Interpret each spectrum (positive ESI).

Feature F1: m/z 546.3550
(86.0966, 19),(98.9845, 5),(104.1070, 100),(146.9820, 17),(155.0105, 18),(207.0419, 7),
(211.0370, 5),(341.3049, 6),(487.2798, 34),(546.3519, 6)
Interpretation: [M+Na]+ of LPC 18:0, C26H54NO7P; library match, given at the level the spectrum supports. Branching and the place of the chain on the backbone are not determined. Compound class: lysophosphatidylcholine. RT = 449 s.
Peak formulas, by exact mass: 546.3519 precursor; 487.2798 C23H45NaO7P+ (C3H9N lost); 341.3049 C21H41O3+; 146.9820 C2H5NaO4P+; 104.1070 C5H14NO+; 86.0966 C5H12N+

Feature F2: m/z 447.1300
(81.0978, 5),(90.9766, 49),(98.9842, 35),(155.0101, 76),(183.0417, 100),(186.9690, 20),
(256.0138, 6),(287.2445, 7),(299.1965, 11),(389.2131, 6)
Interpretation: Not annotated. RT = 450 s

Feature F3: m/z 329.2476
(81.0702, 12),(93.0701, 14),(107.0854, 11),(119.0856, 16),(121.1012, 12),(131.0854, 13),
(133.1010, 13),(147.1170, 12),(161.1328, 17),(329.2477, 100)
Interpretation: Composition C22H33O2+; not identified further. Likely class: Fatty Acyls. RT = 452 s.
Peak formulas, by exact mass: 329.2477 precursor; 161.1328 C12H17+ (C10H16O2 lost); 147.1170 C11H15+ (C11H18O2 lost); 133.1010 C10H13+ (C12H20O2 lost); 131.0854 C10H11+ (C12H22O2 lost); 121.1012 C9H13+; 119.0856 C9H11+; 107.0854 C8H11+; 93.0701 C7H9+; 81.0702 C6H9+

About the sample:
Organism or sample type: Mus musculus
Mass spectrometer: Q Exactive
Extract: methanol-water (1:1)
Material: caecum
Method: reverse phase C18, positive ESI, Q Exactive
Dataset: ABX 3D Mouse Plates 1-16
Accession: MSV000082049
